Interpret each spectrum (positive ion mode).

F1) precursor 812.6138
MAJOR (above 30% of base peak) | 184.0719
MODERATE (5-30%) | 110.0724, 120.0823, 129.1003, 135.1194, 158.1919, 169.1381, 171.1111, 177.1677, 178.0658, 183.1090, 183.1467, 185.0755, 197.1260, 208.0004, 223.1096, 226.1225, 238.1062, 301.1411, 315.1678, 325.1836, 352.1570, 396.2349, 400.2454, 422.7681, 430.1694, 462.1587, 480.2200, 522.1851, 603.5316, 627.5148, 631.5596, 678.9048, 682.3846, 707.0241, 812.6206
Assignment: Level 3: PC 38:3 | C46H86NO8P | [M+H]+. Only the total of carbons and double bonds is known. Eluted at 7.5 min.
Fragment ions: 178.0658 C13H8N+; 184.0719 C5H15NO4P+; 208.0004 C5H7NO6P+; 226.1225 C15H16NO+; 238.1062 C12H16NO4+; 603.5316 C39H71O4+; 812.6206 C46H87NO8P+ (precursor)

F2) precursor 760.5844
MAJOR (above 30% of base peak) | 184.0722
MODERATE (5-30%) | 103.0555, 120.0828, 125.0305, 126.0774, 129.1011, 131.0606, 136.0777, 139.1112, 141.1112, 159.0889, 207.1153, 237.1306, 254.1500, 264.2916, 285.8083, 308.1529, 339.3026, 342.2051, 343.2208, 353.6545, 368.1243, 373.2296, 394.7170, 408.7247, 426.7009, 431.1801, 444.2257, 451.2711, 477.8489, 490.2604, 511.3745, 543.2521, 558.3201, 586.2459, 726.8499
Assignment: Level 3: PC 34:1 | C42H82NO8P | [M+H]+. Eluted at 7.6 min.
Fragment ions: 139.1112 C9H15O+; 184.0722 C5H15NO4P+; 254.1500 C10H25NO4P+; 339.3026 C25H39+; 343.2208 C15H36O6P+; 511.3745 C26H56O7P+

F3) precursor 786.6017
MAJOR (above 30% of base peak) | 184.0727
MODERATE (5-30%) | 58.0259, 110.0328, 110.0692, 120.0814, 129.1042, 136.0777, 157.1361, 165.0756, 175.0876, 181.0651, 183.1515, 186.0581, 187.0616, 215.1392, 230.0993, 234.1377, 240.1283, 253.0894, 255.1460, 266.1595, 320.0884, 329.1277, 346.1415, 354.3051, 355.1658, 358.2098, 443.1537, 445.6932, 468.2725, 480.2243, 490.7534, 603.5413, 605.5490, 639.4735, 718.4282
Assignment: [M+H]+ of PC 36:2, C44H84NO8P (rule-based lipid annotation). Eluted at 10.2 min.
Fragment ions: 165.0756 C6H13O5+; 181.0651 C13H9O+; 184.0727 C5H15NO4P+; 329.1277 C19H22O3P+; 468.2725 C21H43NO8P+; 605.5490 C39H73O4+; 639.4735 C37H68O6P+

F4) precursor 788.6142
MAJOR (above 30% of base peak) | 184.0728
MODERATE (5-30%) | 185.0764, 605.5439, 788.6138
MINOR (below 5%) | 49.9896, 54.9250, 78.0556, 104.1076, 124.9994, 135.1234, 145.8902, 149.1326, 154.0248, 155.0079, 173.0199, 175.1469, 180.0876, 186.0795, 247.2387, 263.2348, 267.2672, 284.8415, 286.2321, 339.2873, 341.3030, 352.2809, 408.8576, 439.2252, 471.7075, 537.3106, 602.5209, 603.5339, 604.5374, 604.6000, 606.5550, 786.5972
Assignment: Level 3: PC 36:1 | C44H86NO8P | [M+H]+. Sum composition; the individual chains are not resolved. Eluted at 11.2 min.
Fragment ions: 184.0728 C5H15NO4P+; 603.5339 C39H71O4+; 788.6138 C44H87NO8P+ (precursor)

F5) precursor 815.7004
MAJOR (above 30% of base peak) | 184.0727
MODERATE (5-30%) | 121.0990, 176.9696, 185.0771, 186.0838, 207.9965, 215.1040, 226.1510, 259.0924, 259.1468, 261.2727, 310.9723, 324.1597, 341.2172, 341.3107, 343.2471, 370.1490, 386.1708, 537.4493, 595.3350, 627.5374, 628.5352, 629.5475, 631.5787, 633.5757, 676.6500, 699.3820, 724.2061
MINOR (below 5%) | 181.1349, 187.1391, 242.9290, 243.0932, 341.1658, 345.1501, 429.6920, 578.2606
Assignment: sphingomyelin; SM 42:1;O2; C47H95N2O6P; [M+H]+. Only the total of carbons and double bonds is known. Eluted at 11.4 min.
Fragment ions: 184.0727 C5H15NO4P+; 215.1040 C7H20O5P+; 341.2172 C14H34N2O5P+; 631.5787 C38H80O4P+

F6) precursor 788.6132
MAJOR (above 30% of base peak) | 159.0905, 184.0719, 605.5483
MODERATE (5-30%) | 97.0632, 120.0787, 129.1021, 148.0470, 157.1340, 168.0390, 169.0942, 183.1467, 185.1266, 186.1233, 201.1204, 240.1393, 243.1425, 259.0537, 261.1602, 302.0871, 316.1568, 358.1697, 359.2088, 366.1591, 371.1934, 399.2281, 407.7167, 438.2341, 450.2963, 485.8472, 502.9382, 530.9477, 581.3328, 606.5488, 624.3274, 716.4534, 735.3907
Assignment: Fragments are those of a phosphatidylcholine. Mass fits PC 36:1, C44H86NO8P, as [M+H]+. Only the total of carbons and double bonds is known. Eluted at 14.2 min.
Fragment ions: 97.0632 C6H9O+; 184.0719 C5H15NO4P+; 240.1393 C16H18NO+; 261.1602 C13H26O3P+; 450.2963 C22H45NO6P+; 605.5483 C39H73O4+

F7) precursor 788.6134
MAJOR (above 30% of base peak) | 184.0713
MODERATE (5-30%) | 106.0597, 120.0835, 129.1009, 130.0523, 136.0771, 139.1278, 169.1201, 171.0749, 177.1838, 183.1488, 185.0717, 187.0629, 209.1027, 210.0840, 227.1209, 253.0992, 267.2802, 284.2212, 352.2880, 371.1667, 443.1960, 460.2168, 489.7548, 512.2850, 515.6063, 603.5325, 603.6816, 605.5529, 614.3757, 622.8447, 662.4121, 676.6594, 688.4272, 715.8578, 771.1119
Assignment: Lipid: PC 36:1 (C44H86NO8P, [M+H]+). Sum composition; the individual chains are not resolved. Eluted at 14.2 min.
Fragment ions: 184.0713 C5H15NO4P+; 284.2212 C16H30NO3+; 603.5325 C39H71O4+; 603.6816 C43H87+

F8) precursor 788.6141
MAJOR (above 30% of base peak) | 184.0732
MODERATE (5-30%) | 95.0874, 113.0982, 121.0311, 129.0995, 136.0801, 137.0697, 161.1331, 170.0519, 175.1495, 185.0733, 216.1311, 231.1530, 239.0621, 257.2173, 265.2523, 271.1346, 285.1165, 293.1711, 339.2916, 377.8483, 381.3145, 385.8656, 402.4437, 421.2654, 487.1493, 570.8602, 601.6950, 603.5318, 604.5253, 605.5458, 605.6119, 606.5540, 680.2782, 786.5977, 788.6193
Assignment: PC 36:1, C44H86NO8P, [M+H]+; phosphatidylcholine by its class-specific fragments. Eluted at 14.3 min.
Fragment ions: 161.1331 C12H17+; 184.0732 C5H15NO4P+; 265.2523 C18H33O+; 603.5318 C39H71O4+; 605.5458 C39H73O4+; 788.6193 C44H87NO8P+ (precursor)

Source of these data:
MS platform: maXis
Study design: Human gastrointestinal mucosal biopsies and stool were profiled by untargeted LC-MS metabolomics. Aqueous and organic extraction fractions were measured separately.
Run type: blank
Method: aqueous extract, maXis
Dataset: Human dataset
Keywords: Human, Gastrointestinal tract
MassIVE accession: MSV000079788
